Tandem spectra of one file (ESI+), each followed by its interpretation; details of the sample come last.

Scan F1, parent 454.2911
[84.055,53] C3H6N3+;[114.066,930] C4H8N3O+;[198.124,189] C9H16N3O2+;[221.153,30];[224.139,50] C11H18N3O2+;[338.208,112] C17H28N3O4+;[378.238,89] C20H32N3O4+ (C3H8O2 lost);[396.249,41] C20H34N3O5+ (C3H6O lost);[418.270,71] C23H36N3O4+ (2 H2O lost);[436.280,671] C23H38N3O5+ (H2O lost);[454.291,999] C23H40N3O6+ precursor
-> Likely formula C23H39N3O6 ([M+H]+, ion C23H40N3O6+). Retention time: 8.5 min.

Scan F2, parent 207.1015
[105.069,25];[119.085,52] C9H11+ (C3H4O3 lost);[137.096,47] C9H13O+ (C3H2O2 lost);[147.080,131] C10H11O+ (C2H4O2 lost);[149.023,130] C8H5O3+ (C4H10 lost);[149.060,150] C9H9O2+ (C3H6O lost);[149.096,19];[151.076,61] C9H11O2+ (C3H4O lost);[151.111,28] C10H15O+ (C2O2 lost);[161.096,71] C11H13O+ (CH2O2 lost);[163.076,25];[164.083,638] C10H12O2+•;[165.091,346] C10H13O2+ (C2H2O lost);[175.075,66] C11H11O2+ (CH4O lost);[179.107,278] C11H15O2+ (CO lost);[189.091,149] C12H13O2+ (H2O lost);[189.127,20];[192.079,49];[207.102,999] C12H15O3+ precursor
-> Ion formula C12H15O3+; adduct and structure open. Retention time: 9.1 min.

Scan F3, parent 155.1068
[63.064,110];[71.049,165] C4H7O+ (C5H8O lost);[72.044,106];[72.937,99];[73.076,178];[95.049,200] C6H7O+ (C3H8O lost);[95.085,211] C7H11+ (C2H4O2 lost);[96.881,91];[97.064,150] C6H9O+ (C3H6O lost);[99.044,90] C5H7O2+ (C4H8 lost);[109.064,201] C7H9O+ (C2H6O lost);[109.101,427] C8H13+ (CH2O2 lost);[111.081,560] C7H11O+ (C2H4O lost);[113.963,219];[131.975,433];[137.096,518] C9H13O+ (H2O lost);[150.040,89];[155.106,999] C9H15O2+ precursor
-> Ion formula C9H15O2+; adduct and structure open. Retention time: 8.7 min.
Ranked candidates for C9H14O2 [M+H]+: 4-butylcyclopentane-1,3-dione, CCCCC1CC(=O)CC1=O, p=0.14 | 6,6-dimethylbicyclo[3.1.1]hept-2-ene-2,4-diol, CC1(C)C2CC1C(O)C=C2O, p=0.04 | other, p=0.82

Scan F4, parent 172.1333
[67.054,210] C5H7+;[81.070,34];[83.085,39];[95.085,56] C7H11+ (C2H7NO2 lost);[109.101,999] C8H13+ (CH5NO2 lost);[111.080,32];[119.085,74] C9H11+ (2 H2O + NH3 lost);[137.096,68] C9H13O+ (H2O + NH3 lost);[148.977,30];[154.123,70] C9H16NO+ (H2O lost);[155.107,239] C9H15O2+ (NH3 lost);[172.132,55] C9H18NO2+ precursor
-> Ion formula C9H18NO2+; adduct and structure open. Retention time: 8.6 min.

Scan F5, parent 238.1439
[135.080,105] C9H11O+;[137.096,35];[163.075,205] C10H11O2+ (C3H9NO lost);[180.102,999] C10H14NO2+ (C3H6O lost)
-> Ion formula C13H20NO3+; adduct and structure open. Retention time: 9.3 min.

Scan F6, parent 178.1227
[107.085,19] C8H11+ (C3H5NO lost);[119.048,10] C8H7O+ (C3H9N lost);[121.064,11];[122.060,57] C7H8NO+ (C4H8 lost);[122.095,18] C8H12N+ (C3H4O lost);[133.063,6];[136.075,8] C8H10NO+ (C3H6 lost);[150.091,191] C9H12NO+ (C2H4 lost);[160.074,8];[163.063,59];[178.122,999] C11H16NO+ precursor
-> Ion formula C11H16NO+; adduct and structure open. Another ion of the same compound would help confirm this. Retention time: 8.8 min.

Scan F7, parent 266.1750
[88.075,146] C4H10NO+;[179.107,999] C11H15O2+ (C4H9NO lost);[266.175,189] C15H24NO3+ precursor
-> Ion formula C15H24NO3+; adduct and structure open. Retention time: 8.6 min.

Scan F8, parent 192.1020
[107.085,42] C8H11+ (C3H3NO2 lost);[133.065,11];[135.081,10];[164.107,177] C10H14NO+ (CO lost);[174.092,10];[177.078,305] C10H11NO2+•;[192.102,999] C11H14NO2+ precursor
-> Ion formula C11H14NO2+; adduct and structure open. Retention time: 8.3 min.

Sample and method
Source given for the study: environmental samples
MS platform: Q Exactive
Preparation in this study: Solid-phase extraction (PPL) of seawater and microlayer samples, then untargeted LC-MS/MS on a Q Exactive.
Sample metadata: extract: solid-phase extraction (PPL); setting: seaspray mesocosm; material: filter
Study: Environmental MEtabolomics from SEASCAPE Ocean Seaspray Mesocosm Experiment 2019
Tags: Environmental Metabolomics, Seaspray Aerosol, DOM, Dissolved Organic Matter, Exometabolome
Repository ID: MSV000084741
